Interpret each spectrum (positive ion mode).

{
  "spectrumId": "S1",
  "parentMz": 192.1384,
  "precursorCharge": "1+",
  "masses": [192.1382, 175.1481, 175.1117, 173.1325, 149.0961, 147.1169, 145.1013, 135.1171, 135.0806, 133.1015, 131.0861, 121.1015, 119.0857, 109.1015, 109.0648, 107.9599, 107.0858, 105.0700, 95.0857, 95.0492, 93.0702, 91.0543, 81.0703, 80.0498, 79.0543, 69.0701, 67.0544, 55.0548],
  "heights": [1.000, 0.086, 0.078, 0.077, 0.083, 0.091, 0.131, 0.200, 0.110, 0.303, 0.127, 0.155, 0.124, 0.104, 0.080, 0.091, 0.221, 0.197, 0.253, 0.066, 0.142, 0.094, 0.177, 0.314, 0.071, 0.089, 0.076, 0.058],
  "ann": ["C12H18NO+ (precursor)", "", "C12H15O+", "", "C10H13O+", "C11H15+", "C11H13+", "C10H15+", "", "", "C10H11+", "", "C9H11+", "C8H13+", "C7H9O+", "", "C8H11+", "C8H9+", "C7H11+", "C6H7O+", "C7H9+", "C7H7+", "C6H9+", "C5H6N+", "C6H7+", "C5H9+", "C5H7+", "C4H7+"]
}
The ion is C12H18NO+. Elutes at 367 s.

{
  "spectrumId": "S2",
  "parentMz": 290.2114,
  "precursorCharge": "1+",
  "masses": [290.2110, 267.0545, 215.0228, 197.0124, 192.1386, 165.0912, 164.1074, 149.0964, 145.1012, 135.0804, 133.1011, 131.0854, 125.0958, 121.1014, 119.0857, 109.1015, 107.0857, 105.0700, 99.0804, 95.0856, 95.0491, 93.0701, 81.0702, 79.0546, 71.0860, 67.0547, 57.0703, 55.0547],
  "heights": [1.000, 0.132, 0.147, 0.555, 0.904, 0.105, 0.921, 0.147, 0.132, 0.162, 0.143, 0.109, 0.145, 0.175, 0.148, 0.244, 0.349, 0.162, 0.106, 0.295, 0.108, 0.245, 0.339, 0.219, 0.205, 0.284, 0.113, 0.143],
  "ann": ["C18H28NO2+ (precursor)", "", "", "", "C12H18NO+", "C10H13O2+", "C10H14NO+", "C10H13O+", "C11H13+", "", "", "C10H11+", "", "", "C9H11+", "C8H13+", "C8H11+", "C8H9+", "C6H11O+", "C7H11+", "C6H7O+", "C7H9+", "C6H9+", "C6H7+", "C5H11+", "C5H7+", "C4H9+", "C4H7+"]
}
The ion is C18H28NO2+. Elutes at 367 s.

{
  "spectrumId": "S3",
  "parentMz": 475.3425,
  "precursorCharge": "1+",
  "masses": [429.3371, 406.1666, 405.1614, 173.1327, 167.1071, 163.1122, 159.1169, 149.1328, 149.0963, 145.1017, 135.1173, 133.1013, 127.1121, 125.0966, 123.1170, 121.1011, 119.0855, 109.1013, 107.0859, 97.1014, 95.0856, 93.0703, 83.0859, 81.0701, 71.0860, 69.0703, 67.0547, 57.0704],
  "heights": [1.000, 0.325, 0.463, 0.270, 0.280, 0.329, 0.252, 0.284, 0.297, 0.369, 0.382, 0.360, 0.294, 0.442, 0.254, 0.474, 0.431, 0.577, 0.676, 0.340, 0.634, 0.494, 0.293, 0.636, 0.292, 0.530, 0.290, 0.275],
  "ann": ["C28H45O3+", "", "", "C13H17+", "C10H15O2+", "C11H15O+", "C12H15+", "C11H17+", "C10H13O+", "C11H13+", "C10H15+", "", "C8H15O+", "", "C9H15+", "", "C9H11+", "C8H13+", "C8H11+", "C7H13+", "C7H11+", "C7H9+", "C6H11+", "C6H9+", "C5H11+", "C5H9+", "C5H7+", "C4H9+"]
}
The ion is C29H47O5+. Elutes at 369 s.

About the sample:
Acquired on: Q Exactive
Method: C18 RP-UHPLC Q Exactive positive
Run type: blank
Dataset: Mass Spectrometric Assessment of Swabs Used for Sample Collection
Keywords: Swab, metabolomics, GNPS, feces
Accession: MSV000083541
